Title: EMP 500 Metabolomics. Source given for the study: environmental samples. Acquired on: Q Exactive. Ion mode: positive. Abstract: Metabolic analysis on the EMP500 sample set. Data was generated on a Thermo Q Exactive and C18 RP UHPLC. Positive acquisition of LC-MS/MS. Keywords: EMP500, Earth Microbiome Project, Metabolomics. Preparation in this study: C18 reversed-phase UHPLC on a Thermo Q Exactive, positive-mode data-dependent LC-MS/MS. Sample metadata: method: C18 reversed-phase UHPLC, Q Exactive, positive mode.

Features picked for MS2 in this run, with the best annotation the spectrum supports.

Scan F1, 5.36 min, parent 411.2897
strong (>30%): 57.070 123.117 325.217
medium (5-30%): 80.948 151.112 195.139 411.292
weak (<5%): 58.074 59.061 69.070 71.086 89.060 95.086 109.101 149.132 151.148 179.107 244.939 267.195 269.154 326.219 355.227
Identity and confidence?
Ion formula C27H39O3+; adduct and structure open.
Peak assignments: 57.070 C4H9+; 71.086 C5H11+; 95.086 C7H11+; 109.101 C8H13+; 123.117 C9H15+; 151.112 C10H15O+; 195.139 C12H19O2+; 269.154 C18H21O2+; 325.217 C22H29O2+ loss of C5H10O; 411.292 C27H39O3+ (precursor)

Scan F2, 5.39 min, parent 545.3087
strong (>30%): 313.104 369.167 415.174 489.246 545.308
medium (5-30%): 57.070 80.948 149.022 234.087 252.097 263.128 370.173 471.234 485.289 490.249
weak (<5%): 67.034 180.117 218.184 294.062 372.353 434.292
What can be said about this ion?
Likely formula C29H46O8 ([M+Na]+, ion C29H46NaO8+).
Peak assignments: 57.070 C4H9+; 149.022 C6H6NaO3+; 234.087 C11H15NaO4+•; 263.128 C15H19O4+; 313.104 C16H18NaO5+; 369.167 C20H26NaO5+; 415.174 C21H28NaO7+; 471.234 C25H36NaO7+ loss of C4H10O; 485.289 C27H42NaO6+ loss of C2H4O2; 489.246 C25H38NaO8+ loss of C4H8; 545.308 C29H46NaO8+ (precursor)

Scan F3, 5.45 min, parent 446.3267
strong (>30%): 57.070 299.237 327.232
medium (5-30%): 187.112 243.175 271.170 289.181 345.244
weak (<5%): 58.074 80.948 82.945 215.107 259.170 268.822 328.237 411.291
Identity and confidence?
Ion formula C27H44NO4+; adduct and structure open.
Peak assignments: 57.070 C4H9+; 187.112 C13H15O+; 215.107 C14H15O2+; 243.175 C17H23O+; 271.170 C18H23O2+; 289.181 C18H25O3+; 299.237 C21H31O+; 327.232 C22H31O2+; 345.244 C22H33O3+

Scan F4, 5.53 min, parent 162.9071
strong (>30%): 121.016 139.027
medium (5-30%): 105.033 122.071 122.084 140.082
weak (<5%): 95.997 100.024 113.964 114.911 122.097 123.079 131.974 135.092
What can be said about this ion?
Unknown.

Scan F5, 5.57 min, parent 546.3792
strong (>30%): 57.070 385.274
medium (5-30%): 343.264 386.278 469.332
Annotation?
Likely formula C32H48O6 ([M+NH4]+, ion C32H52NO6+). Likely class: Prenol lipids.
Peak assignments: 57.070 C4H9+; 343.264 C23H35O2+; 385.274 C25H37O3+; 469.332 C30H45O4+ loss of C2H7NO2

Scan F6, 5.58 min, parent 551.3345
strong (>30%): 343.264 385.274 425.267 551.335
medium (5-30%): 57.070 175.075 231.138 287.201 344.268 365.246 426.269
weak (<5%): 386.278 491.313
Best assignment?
Likely formula C32H48O6 ([M+Na]+, ion C32H48NaO6+).
Peak assignments: 57.070 C4H9+; 175.075 C11H11O2+; 231.138 C15H19O2+; 287.201 C19H27O2+; 343.264 C23H35O2+; 365.246 C23H34NaO2+; 385.274 C25H37O3+; 425.267 C25H38NaO4+; 551.335 C32H48NaO6+ (precursor)

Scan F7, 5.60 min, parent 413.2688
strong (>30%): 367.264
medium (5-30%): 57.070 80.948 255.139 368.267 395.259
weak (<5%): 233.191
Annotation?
Likely formula C26H36O4 ([M+H]+, ion C26H37O4+).
Peak assignments: 57.070 C4H9+; 233.191 C16H25O+; 255.139 C17H19O2+; 367.264 C25H35O2+ loss of CH2O2; 395.259 C26H35O3+ loss of H2O

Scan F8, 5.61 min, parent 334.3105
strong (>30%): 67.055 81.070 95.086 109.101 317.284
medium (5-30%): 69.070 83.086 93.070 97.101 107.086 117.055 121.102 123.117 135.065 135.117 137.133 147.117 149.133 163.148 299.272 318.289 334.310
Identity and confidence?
Ion formula C22H40NO+; adduct and structure open. Likely class: Fatty Acyls.
Peak assignments: 67.055 C5H7+; 69.070 C5H9+; 81.070 C6H9+; 83.086 C6H11+; 93.070 C7H9+; 95.086 C7H11+; 97.101 C7H13+; 107.086 C8H11+; 109.101 C8H13+; 121.102 C9H13+; 123.117 C9H15+; 135.117 C10H15+; 137.133 C10H17+; 147.117 C11H15+; 149.133 C11H17+; 163.148 C12H19+; 299.272 C22H35+ loss of H2O + NH3; 317.284 C22H37O+ loss of NH3; 334.310 C22H40NO+ (precursor)

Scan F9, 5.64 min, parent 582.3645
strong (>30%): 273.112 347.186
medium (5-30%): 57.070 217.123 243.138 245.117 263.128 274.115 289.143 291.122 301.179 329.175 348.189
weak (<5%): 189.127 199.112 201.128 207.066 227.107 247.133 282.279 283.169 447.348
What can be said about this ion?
Likely formula C31H48O9 ([M+NH4]+, ion C31H52NO9+). This ion alone may not settle the call.
Peak assignments: 57.070 C4H9+; 217.123 C14H17O2+; 227.107 C15H15O2+; 243.138 C16H19O2+; 245.117 C15H17O3+; 263.128 C15H19O4+; 273.112 C16H17O4+; 283.169 C19H23O2+; 289.143 C17H21O4+; 291.122 C16H19O5+; 301.179 C19H25O3+; 347.186 C20H27O5+

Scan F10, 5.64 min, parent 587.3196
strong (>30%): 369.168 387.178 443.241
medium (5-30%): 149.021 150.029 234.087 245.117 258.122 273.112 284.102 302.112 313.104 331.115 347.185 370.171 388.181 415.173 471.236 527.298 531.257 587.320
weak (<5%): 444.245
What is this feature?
Likely formula C31H48O9 ([M+Na]+, ion C31H48NaO9+).
Peak assignments: 149.021 C6H6NaO3+; 245.117 C15H17O3+; 273.112 C16H17O4+; 302.112 C15H19NaO5+•; 313.104 C16H18NaO5+; 331.115 C16H20NaO6+; 347.185 C20H27O5+; 369.168 C20H26NaO5+; 387.178 C20H28NaO6+; 415.173 C21H28NaO7+; 471.236 C25H36NaO7+; 527.298 C29H44NaO7+ loss of C2H4O2; 531.257 C27H40NaO9+ loss of C4H8; 587.320 C31H48NaO9+ (precursor)

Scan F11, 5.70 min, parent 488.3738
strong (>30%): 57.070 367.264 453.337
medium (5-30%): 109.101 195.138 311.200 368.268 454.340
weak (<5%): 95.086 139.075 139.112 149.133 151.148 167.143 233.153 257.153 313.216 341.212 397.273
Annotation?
Likely formula C30H46O4 ([M+NH4]+, ion C30H50NO4+).
Peak assignments: 57.070 C4H9+; 109.101 C8H13+; 149.133 C11H17+; 167.143 C11H19O+; 195.138 C12H19O2+; 453.337 C30H45O3+ loss of H2O + NH3

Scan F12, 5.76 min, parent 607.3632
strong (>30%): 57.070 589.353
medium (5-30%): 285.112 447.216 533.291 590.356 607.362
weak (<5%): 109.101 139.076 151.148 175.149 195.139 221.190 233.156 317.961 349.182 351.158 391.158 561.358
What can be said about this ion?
Ion C37H51O7+; neutral C37H50O7, RDBE 13; structure open.
Peak assignments: 57.070 C4H9+; 285.112 C17H17O4+; 351.158 C22H23O4+; 447.216 C28H31O5+; 533.291 C33H41O6+ loss of C4H10O; 589.353 C37H49O6+ loss of H2O; 607.362 C37H51O7+ (precursor)

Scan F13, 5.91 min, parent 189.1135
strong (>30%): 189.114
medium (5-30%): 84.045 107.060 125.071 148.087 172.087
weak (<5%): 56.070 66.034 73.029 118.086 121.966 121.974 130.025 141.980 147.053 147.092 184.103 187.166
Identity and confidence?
Ion formula C10H13N4+; adduct and structure open.
Peak assignments: 66.034 C4H4N+; 107.060 C6H7N2+ loss of C4H6N2; 147.092 C9H11N2+ loss of CH2N2; 148.087 C8H10N3+ loss of C2H3N; 172.087 C10H10N3+ loss of NH3; 189.114 C10H13N4+ (precursor)

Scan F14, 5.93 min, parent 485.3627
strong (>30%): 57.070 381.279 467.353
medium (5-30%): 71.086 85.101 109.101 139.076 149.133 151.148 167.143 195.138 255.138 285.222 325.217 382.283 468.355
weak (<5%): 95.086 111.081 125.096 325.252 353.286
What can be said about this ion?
Ion formula C31H49O4+; adduct and structure open.
Peak assignments: 57.070 C4H9+; 71.086 C5H11+; 85.101 C6H13+; 109.101 C8H13+; 139.076 C8H11O2+; 149.133 C11H17+; 151.148 C11H19+; 167.143 C11H19O+; 195.138 C12H19O2+; 255.138 C17H19O2+; 285.222 C20H29O+; 325.217 C22H29O2+; 381.279 C26H37O2+; 467.353 C31H47O3+ loss of H2O

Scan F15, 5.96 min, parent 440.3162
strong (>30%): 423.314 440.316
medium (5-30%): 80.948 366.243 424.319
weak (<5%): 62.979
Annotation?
Ion formula C28H42NO3+; adduct and structure open.
Peak assignments: 366.243 C24H32NO2+ loss of C4H10O; 423.314 C28H41NO2+•; 440.316 C28H42NO3+ (precursor)

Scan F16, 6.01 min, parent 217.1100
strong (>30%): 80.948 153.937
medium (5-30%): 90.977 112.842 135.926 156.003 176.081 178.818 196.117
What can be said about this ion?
Unassigned.

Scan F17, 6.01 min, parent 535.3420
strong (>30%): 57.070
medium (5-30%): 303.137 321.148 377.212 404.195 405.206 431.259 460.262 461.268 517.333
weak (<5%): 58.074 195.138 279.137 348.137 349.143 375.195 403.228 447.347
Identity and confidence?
Formula only (level 4): ion C34H47O5+; adduct uncertain.
Peak assignments: 57.070 C4H9+; 303.137 C21H19O2+; 321.148 C21H21O3+; 377.212 C25H29O3+; 405.206 C26H29O4+; 431.259 C29H35O3+; 461.268 C30H37O4+ loss of C4H10O; 517.333 C34H45O4+ loss of H2O

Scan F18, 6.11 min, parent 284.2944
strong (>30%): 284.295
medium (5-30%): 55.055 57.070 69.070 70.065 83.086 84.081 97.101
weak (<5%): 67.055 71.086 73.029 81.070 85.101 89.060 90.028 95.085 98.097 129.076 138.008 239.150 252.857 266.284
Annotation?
Ion formula C18H38NO+; adduct and structure open. May be an in-source fragment.
Peak assignments: 55.055 C4H7+; 57.070 C4H9+; 67.055 C5H7+; 69.070 C5H9+; 70.065 C4H8N+; 71.086 C5H11+; 81.070 C6H9+; 83.086 C6H11+; 84.081 C5H10N+; 85.101 C6H13+; 95.085 C7H11+; 97.101 C7H13+; 98.097 C6H12N+; 266.284 C18H36N+ loss of H2O; 284.295 C18H38NO+ (precursor)

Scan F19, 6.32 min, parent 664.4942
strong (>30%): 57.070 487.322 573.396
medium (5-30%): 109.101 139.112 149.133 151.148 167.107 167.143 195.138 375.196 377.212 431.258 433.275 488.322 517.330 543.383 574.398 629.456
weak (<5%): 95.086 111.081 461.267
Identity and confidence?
Likely formula C42H62O5 ([M+NH4]+, ion C42H66NO5+). Likely class: Benzene and substituted derivatives.
Peak assignments: 57.070 C4H9+; 95.086 C7H11+; 109.101 C8H13+; 111.081 C7H11O+; 139.112 C9H15O+; 149.133 C11H17+; 151.148 C11H19+; 167.107 C10H15O2+; 167.143 C11H19O+; 195.138 C12H19O2+; 377.212 C25H29O3+; 433.275 C29H37O3+; 629.456 C42H61O4+ loss of H2O + NH3
